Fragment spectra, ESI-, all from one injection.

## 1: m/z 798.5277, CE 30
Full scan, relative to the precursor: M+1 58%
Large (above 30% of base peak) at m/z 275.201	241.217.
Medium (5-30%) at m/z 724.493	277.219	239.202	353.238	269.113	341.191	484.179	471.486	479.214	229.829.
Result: Level 3: PC 15:0_18:4 | C41H74NO8P | [M+CH3COO]-. Retention 446 s.
Fragment ions: 239.202 = C15H27O2-; 241.217 = C15H29O2-; 275.201 = C18H27O2-; 341.191 = C25H25O-; 724.493 = C40H71NO8P- (C3H6O2 lost)

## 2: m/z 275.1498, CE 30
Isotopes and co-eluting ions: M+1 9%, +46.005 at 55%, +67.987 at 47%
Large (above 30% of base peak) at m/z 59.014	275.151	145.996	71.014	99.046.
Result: Composition C13H23O6-; not identified further. Retention 446 s.
Fragment ions: 59.014 = C2H3O2-; 71.014 = C3H3O2-; 99.046 = C5H7O2-; 275.151 = C13H23O6- (precursor)

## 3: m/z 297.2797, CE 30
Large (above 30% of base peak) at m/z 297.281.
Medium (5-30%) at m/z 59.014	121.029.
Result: Composition C19H37O2-; not identified further. Retention 446 s.
Fragment ions: 59.014 = C2H3O2-; 297.281 = C19H37O2- (precursor)

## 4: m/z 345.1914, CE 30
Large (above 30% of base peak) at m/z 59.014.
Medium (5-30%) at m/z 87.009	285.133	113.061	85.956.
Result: Composition C17H29O7-; not identified further. Retention 447 s.
Fragment ions: 59.014 = C2H3O2-; 87.009 = C3H3O3-; 113.061 = C6H9O2-

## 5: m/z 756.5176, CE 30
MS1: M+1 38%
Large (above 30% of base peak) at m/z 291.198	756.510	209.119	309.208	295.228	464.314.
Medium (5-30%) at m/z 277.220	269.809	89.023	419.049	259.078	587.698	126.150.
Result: No confident match or formula. Retention 447 s.

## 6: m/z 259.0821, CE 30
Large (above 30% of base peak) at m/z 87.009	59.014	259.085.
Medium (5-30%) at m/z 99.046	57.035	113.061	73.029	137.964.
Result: Composition C11H15O7-; not identified further. Retention 447 s.
Fragment ions: 57.035 = C3H5O-; 59.014 = C2H3O2-; 73.029 = C3H5O2-; 87.009 = C3H3O3-; 99.046 = C5H7O2-; 113.061 = C6H9O2-; 259.085 = C11H15O7- (precursor)

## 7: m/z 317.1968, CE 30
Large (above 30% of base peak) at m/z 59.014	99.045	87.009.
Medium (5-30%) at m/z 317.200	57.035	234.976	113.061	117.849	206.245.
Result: Composition C16H29O6-; not identified further. Retention 447 s.
Fragment ions: 57.035 = C3H5O-; 59.014 = C2H3O2-; 87.009 = C3H3O3-; 99.045 = C5H7O2-; 113.061 = C6H9O2-; 317.200 = C16H29O6- (precursor)

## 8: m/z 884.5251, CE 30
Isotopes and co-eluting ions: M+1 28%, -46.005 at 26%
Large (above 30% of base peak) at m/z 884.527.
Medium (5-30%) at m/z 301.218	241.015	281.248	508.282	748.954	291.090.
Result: No annotation. Retention 447 s.

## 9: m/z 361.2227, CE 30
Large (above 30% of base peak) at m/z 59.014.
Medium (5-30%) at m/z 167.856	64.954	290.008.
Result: Composition C18H33O7-; not identified further. Retention 447 s.
Fragment ions: 59.014 = C2H3O2-

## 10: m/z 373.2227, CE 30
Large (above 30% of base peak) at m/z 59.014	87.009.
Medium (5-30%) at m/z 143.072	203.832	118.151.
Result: Composition C19H33O7-; not identified further. Retention 447 s.
Fragment ions: 59.014 = C2H3O2-; 87.009 = C3H3O3-; 143.072 = C7H11O3-

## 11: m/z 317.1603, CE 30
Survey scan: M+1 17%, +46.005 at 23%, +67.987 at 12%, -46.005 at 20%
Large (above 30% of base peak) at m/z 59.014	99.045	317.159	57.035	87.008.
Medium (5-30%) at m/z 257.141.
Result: Composition C15H25O7-; not identified further. Retention 448 s.
Fragment ions: 57.035 = C3H5O-; 59.014 = C2H3O2-; 87.008 = C3H3O3-; 99.045 = C5H7O2-; 317.159 = C15H25O7- (precursor)

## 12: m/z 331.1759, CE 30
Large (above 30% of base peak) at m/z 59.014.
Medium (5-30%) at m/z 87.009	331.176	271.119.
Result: Composition C16H27O7-; not identified further. Retention 448 s.
Fragment ions: 59.014 = C2H3O2-; 87.009 = C3H3O3-; 271.119 = C13H19O6- (C3H8O lost); 331.176 = C16H27O7- (precursor)

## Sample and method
Species: Caenorhabditis elegans
Acquired on: Thermo Orbitrap ID-X Tribrid
This injection: method: negative mode lipidomics, C18; medium: NGM plates with OP50, 51 mM NaCl; genotype: osm-8(dr170) mutant; time: day 1 adult; material: whole worms (day 1 adults); sample source: C.Elegans tissue
Project: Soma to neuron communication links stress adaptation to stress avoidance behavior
